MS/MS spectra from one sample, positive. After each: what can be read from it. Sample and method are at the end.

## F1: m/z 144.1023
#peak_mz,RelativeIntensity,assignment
144.1022,100,precursor
128.1073,5,
122.0195,4,
120.9811,5,
115.0504,6,
114.1154,13,
102.9704,13,
101.0598,8,C5H9O2+
100.1121,26,C6H14N+
99.0999,6,
98.0965,81,C6H12N+
98.0601,3,
86.0966,6,C5H12N+
84.9598,62,
84.0809,6,C5H10N+
72.0811,12,C4H10N+
70.0655,2,
55.0548,3,
-> Ion formula C7H14NO2+; adduct and structure open. Confidence 1.00. tR 0.3 min.

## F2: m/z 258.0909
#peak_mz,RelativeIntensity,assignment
258.0908,25,precursor
214.0648,5,C8H12N3O2S+
158.0073,3,
157.0150,6,
156.0116,100,C6H6NO2S+
110.0602,1,
109.0479,1,
108.0445,20,C6H6NO+
104.0901,1,
103.0867,31,C4H11N2O+
92.0495,12,C6H6N+
85.0762,13,C4H9N2+
68.0498,2,
59.0609,4,
-> Ion formula C10H16N3O3S+; adduct and structure open. Class: Benzene and substituted derivatives. Confidence 1.00. tR 0.6 min.

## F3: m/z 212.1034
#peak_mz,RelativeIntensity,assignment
212.1033,50,precursor
195.0958,10,
194.0932,100,C9H12N3O2+
194.0821,27,
166.0867,14,
156.0116,8,
152.0711,8,C8H10NO2+
149.0966,8,
126.0666,17,C5H8N3O+
112.0396,10,C5H6NO2+
111.0918,12,C6H11N2+
110.0603,7,C6H8NO+
109.0650,9,C7H9O+
95.0493,8,C6H7O+
89.0600,11,C4H9O2+
88.0759,38,C4H10NO+
87.0442,15,C4H7O2+
70.0655,11,C4H8N+
-> Ion C9H14N3O3+, likely [M+H]+ of C9H13N3O3; structure open. Confidence 0.80. tR 0.9 min.

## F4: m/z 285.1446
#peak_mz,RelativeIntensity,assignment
285.1446,100,precursor
271.1247,2,
270.1212,15,C12H18N2O5+•
267.1341,1,C13H19N2O4+
242.0857,2,
241.0820,14,C10H13N2O5+
239.1025,2,C11H15N2O4+
227.1351,1,
226.1313,12,C11H18N2O3+•
211.1080,1,
198.0962,2,
197.0927,25,C9H13N2O3+
195.1134,2,C10H15N2O2+
153.0409,7,
116.0708,2,
84.0810,1,
72.0810,1,
70.0654,1,
-> Putatively Palythene (C13H20N2O5, [M+H]+): C(O)C1(O)CC(=NCC(=O)O)C(OC)=C(NC=CC)C1 Alternative with the same formula: CCC=NC1=C(OC)C(=NCC(=O)O)CC(O)(CO)C1. tR 0.4 min.

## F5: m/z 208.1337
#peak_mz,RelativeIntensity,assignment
208.1337,100,precursor
192.1025,3,C11H14NO2+
192.0660,3,
190.0869,4,
184.9698,4,
148.1124,3,C10H14N+
146.0602,3,C9H8NO+
110.0603,18,C6H8NO+
109.0844,4,
109.0763,6,
108.0810,67,C7H10N+
101.0599,32,C5H9O2+
87.0442,8,C4H7O2+
84.9599,5,
83.0493,7,C5H7O+
70.0655,3,C4H8N+
59.0496,4,C3H7O+
55.0548,16,C4H7+
-> Ion formula C12H18NO2+; adduct and structure open. Confidence 1.00. tR 0.5 min.

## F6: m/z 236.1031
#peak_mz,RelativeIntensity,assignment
236.1031,100,precursor
219.0958,7,
218.0926,67,C11H12N3O2+
213.9228,3,
200.0824,2,
192.0661,5,C10H10NO3+
191.1183,2,
166.0866,27,C9H12NO2+
150.0665,7,C7H8N3O+
149.0596,2,
145.1015,2,
137.1078,7,C8H13N2+
132.0813,2,
121.0653,1,
120.0811,20,C8H10N+
101.0598,2,
90.9768,4,
87.0443,5,C4H7O2+
-> Ion C11H14N3O3+, likely [M+H]+ of C11H13N3O3; structure open. Confidence 0.96. tR 1.0 min.
Chance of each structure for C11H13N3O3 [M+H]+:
- 49% 4-[(2-oxo-1,3-dihydrobenzimidazol-5-yl)amino]butanoic acid, O=C(O)CCCNc1ccc2[nH]c(=O)[nH]c2c1
- 51% none of these

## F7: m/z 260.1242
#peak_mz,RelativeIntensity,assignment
260.1243,81,precursor
243.1705,13,
215.1392,8,
200.1035,8,C8H14N3O3+
176.0822,67,C9H10N3O+
148.0510,10,C7H6N3O+
147.1131,14,C6H15N2O2+
147.0767,18,C5H11N2O3+
146.0927,8,C5H12N3O2+
144.0659,10,C6H10NO3+
143.1183,12,C7H15N2O+
138.1030,14,C7H12N3+
130.0867,20,C6H12NO2+
130.0503,15,C5H8NO3+
129.1026,22,C6H13N2O+
86.0966,59,C5H12N+
84.0809,100,C5H10N+
72.0811,12,C4H10N+
-> Ion C10H18N3O5+, likely [M+H]+ of C10H17N3O5; structure open. Confidence 0.93. tR 0.3 min.

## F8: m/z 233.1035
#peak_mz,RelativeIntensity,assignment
233.1035,100,precursor
216.1233,2,
216.0770,2,C11H10N3O2+
215.1392,1,
187.1447,3,
174.1130,1,
172.0970,1,
156.1022,1,
132.1023,6,
123.0668,2,C5H7N4+
123.0443,11,C7H7O2+
111.0668,1,C4H7N4+
111.0442,2,C6H7O2+
101.0710,1,
101.0600,1,
86.0966,4,
74.0604,22,C3H8NO+
56.0500,2,C3H6N+
-> Ion C11H13N4O2+, likely [M+H]+ of C11H12N4O2; structure open. Confidence 0.78. tR 0.6 min.
Chance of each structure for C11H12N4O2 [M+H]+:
- 13% molinazone, O=c1c2ccccc2nnn1N1CCOCC1
- 87% none of these

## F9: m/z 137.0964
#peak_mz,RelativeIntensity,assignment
137.0966,100,precursor
128.9509,6,
120.0446,5,
119.0859,37,C9H11+
113.9640,5,
110.0603,7,
109.1014,14,C8H13+
96.0445,6,
95.0856,22,C7H11+
95.0605,22,
95.0494,8,C6H7O+
93.0700,31,C7H9+
91.0543,43,C7H7+
81.0701,11,C6H9+
79.0544,6,C6H7+
69.0702,6,C5H9+
67.0546,34,C5H7+
55.0184,83,C3H3O+
-> Ion formula C9H13O+; adduct and structure open. May be an in-source fragment. Confidence 0.99. tR 1.2 min.

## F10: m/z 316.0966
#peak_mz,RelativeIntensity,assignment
316.0965,75,precursor
298.0859,12,C12H16N3O4S+
214.0647,5,C8H12N3O2S+
213.0337,3,
200.1399,10,C9H18N3O2+
161.0922,32,C6H13N2O3+
157.0150,6,
156.0116,100,C6H6NO2S+
149.0714,3,
143.1182,5,C7H15N2O+
143.0819,29,C6H11N2O2+
126.0553,4,
125.0713,18,C6H9N2O+
108.0446,20,C6H6NO+
97.0761,4,
92.0495,9,C6H6N+
86.0966,12,C5H12N+
59.0609,4,
-> Ion C12H18N3O5S+, likely [M+H]+ of C12H17N3O5S; structure open. Confidence 0.84. tR 0.5 min.

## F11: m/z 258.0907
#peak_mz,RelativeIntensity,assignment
258.0912,23,precursor
223.0966,4,
214.0649,5,C8H12N3O2S+
195.1020,5,
184.0613,4,
156.0117,100,C6H6NO2S+
147.8851,4,
143.9642,3,
117.8441,4,
108.0447,19,C6H6NO+
103.0868,27,C4H11N2O+
92.0496,7,C6H6N+
90.0061,4,
85.0763,10,C4H9N2+
59.0609,4,C2H7N2+
57.0706,3,
54.0292,3,
52.9335,3,
-> Ion C10H16N3O3S+, likely [M+H]+ of C10H15N3O3S; structure open. Confidence 0.97. tR 1.4 min.

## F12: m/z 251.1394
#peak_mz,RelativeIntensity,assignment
251.1389,100,precursor
234.1125,5,C13H16NO3+
206.1177,5,C12H16NO2+
190.0867,9,C11H12NO2+
182.0817,8,C9H12NO3+
160.0759,18,C10H10NO+
152.0708,21,C8H10NO2+
151.0867,15,C8H11N2O+
137.0462,12,
136.0761,9,C8H10NO+
129.1026,6,C6H13N2O+
101.0598,14,C5H9O2+
86.0966,8,C5H12N+
84.0808,7,C5H10N+
83.0493,5,C5H7O+
80.0497,8,C5H6N+
72.0810,8,C4H10N+
55.0547,11,C4H7+
-> Ion formula probably C13H19N2O3+. Confidence 0.81. tR 0.5 min.

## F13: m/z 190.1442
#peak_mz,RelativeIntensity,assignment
190.1442,100,precursor
172.1334,24,C9H18NO2+
154.1229,24,C9H16NO+
148.0607,5,
144.1387,18,C8H18NO+
130.0502,27,
126.1280,6,C8H16N+
118.0864,4,C5H12NO2+
112.0759,8,C6H10NO+
102.0551,5,C4H8NO2+
101.0598,24,C5H9O2+
100.0758,8,C5H10NO+
90.0914,10,C4H12NO+
87.0999,7,
86.0966,53,C5H12N+
84.0446,10,C4H6NO+
72.0811,40,C4H10N+
55.0548,9,C4H7+
-> Ion C9H20NO3+, likely [M+H]+ of C9H19NO3; structure open. Confidence 0.95. tR 0.4 min.
Chance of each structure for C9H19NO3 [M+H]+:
- 8% CC(O)C(C)NCCCCC(=O)O (in silico)
- 7% 5-(4-hydroxybutylamino)pentanoic acid, O=C(O)CCCCNCCCCO
- 85% none of these

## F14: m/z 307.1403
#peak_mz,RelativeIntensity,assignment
307.1405,69,precursor
290.1327,9,
289.1298,100,C14H17N4O3+
288.1219,9,
275.1099,13,
274.1064,82,C13H14N4O3+•
260.0870,11,
259.0829,75,C12H11N4O3+
243.0884,55,C12H11N4O2+
243.0661,8,
242.0654,7,
231.0880,8,C11H11N4O2+
201.0555,9,C12H9O3+
173.0964,7,C12H13O+
163.1254,7,
139.0193,7,
84.0810,7,C5H10N+
52.0329,7,
-> Ion C14H19N4O4+, likely [M+H]+ of C14H18N4O4; structure open. Class: Phenol ethers. Confidence 0.94. tR 1.3 min.
Chance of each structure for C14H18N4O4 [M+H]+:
- 36% Trimethoprim impurity c, COc1cc(C(O)c2cnc(N)nc2N)cc(OC)c1OC
- 4% COc1cc(Cc2cnc(=N)n(O)c2N)cc(OC)c1OC
- 60% none of these

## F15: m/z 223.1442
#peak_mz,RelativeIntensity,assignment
223.1443,100,precursor
207.1132,4,C11H15N2O2+
206.0928,24,
206.0816,11,
200.9730,3,
178.0866,35,C10H12NO2+
164.0821,6,
155.9750,4,
125.0713,9,C6H9N2O+
124.0954,6,
124.0760,4,C7H10NO+
123.0919,91,C7H11N2+
112.0507,16,
101.0599,78,C5H9O2+
100.0759,4,
83.0493,15,C5H7O+
59.0496,6,C3H7O+
55.0548,42,C4H7+
-> Ion formula C12H19N2O2+; adduct and structure open. Confidence 0.96. tR 0.4 min.

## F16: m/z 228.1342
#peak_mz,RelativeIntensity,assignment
228.1344,100,precursor
210.1240,20,C10H16N3O2+
210.1131,3,
209.1653,5,
209.1288,4,
209.0925,5,
198.1242,3,C9H16N3O2+
192.1136,17,C10H14N3O+
181.0976,6,C9H13N2O2+
116.0708,7,C5H10NO2+
109.0763,2,C6H9N2+
101.0599,2,C5H9O2+
100.1122,13,C6H14N+
98.0602,2,C5H8NO+
86.0965,3,C5H12N+
84.0809,3,C5H10N+
84.0445,7,C4H6NO+
70.0655,16,C4H8N+
-> Ion formula C10H18N3O3+; adduct and structure open. Confidence 0.91. tR 0.5 min.
Chance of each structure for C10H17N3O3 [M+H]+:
- 17% CC(O)CNC(Cc1cncn1C)C(=O)O
- 8% CC(CO)NC(Cc1cncn1C)C(=O)O
- 75% none of these

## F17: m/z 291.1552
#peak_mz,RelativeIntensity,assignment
291.1562,42,precursor
274.1298,9,C12H20NO6+
273.1449,13,C12H21N2O5+
249.1447,12,C10H21N2O5+
245.1499,17,C11H21N2O4+
232.0835,8,
228.1232,9,C11H18NO4+
173.1288,20,C8H17N2O2+
159.0279,34,
156.0770,14,
143.1183,18,C7H15N2O+
137.0602,11,C8H9O2+
130.0867,32,C6H12NO2+
129.1025,15,C6H13N2O+
110.0715,11,
86.0966,13,C5H12N+
84.0810,100,C5H10N+
72.0812,21,C4H10N+
-> Ion C12H23N2O6+, likely [M+H]+ of C12H22N2O6; structure open. Confidence 0.96. tR 0.3 min.
Chance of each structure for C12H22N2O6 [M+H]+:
- 17% CC(O)(CC(=O)O)CC(=O)NC(CCCCN)C(=O)O
- 6% CC(O)(CC(=O)O)CC(=O)NCCCCC(N)C(=O)O (in silico)
- 77% none of these

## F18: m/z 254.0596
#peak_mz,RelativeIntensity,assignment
254.0596,17,precursor
213.9231,4,
198.0226,9,C8H8NO3S+
160.0761,3,
158.0078,3,
157.0152,6,
156.0116,100,C6H6NO2S+
140.0166,4,C6H6NOS+
134.0605,3,
110.0603,4,C6H8NO+
109.1012,3,
108.0445,35,C6H6NO+
107.0854,3,
99.0554,13,C4H7N2O+
92.0496,17,C6H6N+
90.9766,3,
89.0597,2,
87.0443,11,C4H7O2+
-> Ion C10H12N3O3S+, likely [M+H]+ of C10H11N3O3S; structure open. Class: Benzene and substituted derivatives. Confidence 0.95. tR 1.4 min.

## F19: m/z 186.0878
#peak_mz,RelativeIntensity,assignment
186.0878,100,precursor
168.0770,5,C7H10N3O2+
158.0925,8,C6H12N3O2+
144.0771,6,C5H10N3O2+
142.0867,4,
140.1074,5,
140.0822,11,C6H10N3O+
139.0871,3,
128.0709,10,C6H10NO2+
116.0709,24,C5H10NO2+
115.0505,19,C4H7N2O2+
114.0663,3,C4H8N3O+
113.0000,8,
87.0554,6,C3H7N2O+
84.0810,4,C5H10N+
72.0811,5,C4H10N+
72.0448,3,C3H6NO+
70.0655,9,C4H8N+
-> Ion formula probably C7H12N3O3+. Confidence 0.81. tR 0.3 min.
Chance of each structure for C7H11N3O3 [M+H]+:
- 11% N=C(N)C(=O)N1CCCC1C(=O)O (in silico)
- 89% none of these

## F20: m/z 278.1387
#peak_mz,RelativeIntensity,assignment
278.1386,100,precursor
260.1280,14,C15H18NO3+
232.0831,3,
201.0915,8,C13H13O2+
149.0235,12,C8H5O3+
120.0810,5,C8H10N+
111.0442,4,C6H7O2+
110.0714,4,
101.0598,4,C5H9O2+
100.0757,4,C5H10NO+
96.0809,4,C6H10N+
93.0699,4,C7H9+
86.0965,5,C5H12N+
86.0602,5,C4H8NO+
84.0809,5,C5H10N+
81.0336,6,C5H5O+
72.0811,6,C4H10N+
70.0656,13,C4H8N+
-> Ion formula C15H20NO4+; adduct and structure open. Confidence 0.98. tR 0.5 min.

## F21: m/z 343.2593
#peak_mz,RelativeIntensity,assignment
173.1369,10,
172.1335,100,C9H18NO2+
155.1262,3,
155.1069,1,
154.1229,26,C9H16NO+
137.0966,5,C9H13O+
-> Ion formula C18H35N2O4+; adduct and structure open. Class: Carboxylic acids and derivatives. Confidence 1.00. tR 1.0 min.

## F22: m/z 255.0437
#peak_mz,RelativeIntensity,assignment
255.0437,8,precursor
238.1185,5,
220.1081,4,
210.1129,5,
195.1134,5,
193.0864,4,
157.0150,6,
156.0117,100,C6H6NO2S+
133.0864,5,
127.0393,7,C6H7O3+
110.0602,4,C6H8NO+
108.0446,35,C6H6NO+
101.0711,4,
100.0395,17,C4H6NO2+
92.0495,13,C6H6N+
89.0598,6,
87.0441,8,C4H7O2+
70.0655,4,
-> Ion C10H11N2O4S+, likely [M+H]+ of C10H10N2O4S; structure open. Confidence 0.91. tR 0.6 min.

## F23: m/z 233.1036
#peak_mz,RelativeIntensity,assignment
233.1035,100,precursor
216.0772,2,C11H10N3O2+
193.9302,3,
163.0978,1,C8H11N4+
139.0398,1,
133.0765,5,C8H9N2+
132.1022,2,
132.0811,2,C9H10N+
123.0669,2,C5H7N4+
123.0444,10,C7H7O2+
113.9638,1,
111.0808,1,C7H11O+
101.0599,2,C5H9O2+
86.0964,2,
84.0809,1,C5H10N+
83.0492,1,C5H7O+
74.0604,1,C3H8NO+
55.0547,2,C4H7+
-> Ion formula probably C11H13N4O2+. Confidence 0.79. tR 0.9 min.

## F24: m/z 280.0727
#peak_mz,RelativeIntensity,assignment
280.0728,33,precursor
238.0419,2,
237.0502,9,
236.0465,100,C8H11N3NaO2S+
219.0200,3,
137.0794,1,
136.0761,19,C8H10NO+
120.0811,1,
116.0708,6,C5H10NO2+
72.0811,4,C4H10N+
-> Ion C10H15N3NaO3S+, likely [M+Na]+ of C10H15N3O3S; structure open. Class: Benzene and substituted derivatives. This ion alone may not settle the call. Confidence 0.92. tR 0.6 min.

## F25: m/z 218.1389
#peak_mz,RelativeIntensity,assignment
218.1389,100,precursor
183.1215,2,
182.1181,18,C10H16NO2+
173.1287,3,
154.1229,6,C9H16NO+
138.0918,9,C8H12NO+
118.0865,14,C5H12NO2+
112.0758,2,C6H10NO+
102.0632,2,
101.0599,39,C5H9O2+
100.0758,8,C5H10NO+
86.0966,5,C5H12N+
84.0810,2,C5H10N+
83.0493,4,C5H7O+
74.0603,13,C3H8NO+
72.0811,4,C4H10N+
56.0500,2,C3H6N+
55.0548,11,C4H7+
-> Ion formula C10H20NO4+; adduct and structure open. Confidence 1.00. tR 0.4 min.

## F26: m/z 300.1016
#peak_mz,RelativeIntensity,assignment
300.1014,65,precursor
282.0907,5,C12H16N3O3S+
258.0287,1,
173.0382,2,
158.0073,2,
157.0151,6,
156.0116,100,C6H6NO2S+
146.1008,3,
145.0975,38,C6H13N2O2+
128.0905,2,
127.0869,23,C6H11N2O+
110.0603,4,
109.0763,7,C6H9N2+
109.0479,2,
108.0445,19,C6H6NO+
92.0495,9,C6H6N+
89.0599,2,
68.0498,2,
-> Ion C12H18N3O4S+, likely [M+H]+ of C12H17N3O4S; structure open. Class: Benzene and substituted derivatives. Confidence 0.95. tR 0.6 min.

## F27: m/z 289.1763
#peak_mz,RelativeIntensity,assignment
289.1760,100,precursor
223.8370,3,
220.9051,4,
218.1418,3,C13H18N2O+•
189.1237,8,C8H17N2O3+
162.0919,4,C10H12NO+
159.0767,11,C6H11N2O3+
149.8354,3,
132.1023,9,C6H14NO2+
131.0819,20,C5H11N2O2+
111.0442,4,C6H7O2+
101.8504,3,
101.0600,27,C5H9O2+
100.0758,5,C5H10NO+
90.9767,8,
86.0966,13,C5H12N+
83.0494,3,C5H7O+
81.0337,5,C5H5O+
-> Ion formula C13H25N2O5+; adduct and structure open. Confidence 0.93. tR 0.8 min.

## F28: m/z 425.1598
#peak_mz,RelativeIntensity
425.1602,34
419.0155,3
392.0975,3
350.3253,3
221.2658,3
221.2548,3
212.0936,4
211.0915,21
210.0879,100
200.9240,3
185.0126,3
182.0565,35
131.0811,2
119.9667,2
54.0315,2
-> Not annotated. tR 1.3 min.

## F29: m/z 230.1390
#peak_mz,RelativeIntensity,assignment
230.1389,21,precursor
215.0941,1,
194.1181,2,
185.1654,4,
185.1371,2,
184.1337,18,C10H18NO2+
166.1229,6,
132.1023,9,C6H14NO2+
116.0709,7,C5H10NO2+
87.0998,1,
86.0966,30,C5H12N+
73.0845,1,
72.0811,100,C4H10N+
70.0655,7,
55.0548,5,C4H7+
-> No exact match. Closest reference: a known compound, CCCC(NC(=O)CC)C(=O)O ([M+H]+ 174.1125), shifted by +56.0262 (+C3H4O). So [M+H]+ of C11H19NO4. The scaffold is a hypothesis. tR 0.8 min.

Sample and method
Sample origin: Homo sapiens
Instrument: Q Exactive
Study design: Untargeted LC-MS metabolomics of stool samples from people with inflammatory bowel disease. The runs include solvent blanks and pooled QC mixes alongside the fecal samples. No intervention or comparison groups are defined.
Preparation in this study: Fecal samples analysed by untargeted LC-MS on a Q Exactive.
Material: feces
Clinical group: inflammatory bowel disease
Study: IBD Stool Samples Metabolomics
MassIVE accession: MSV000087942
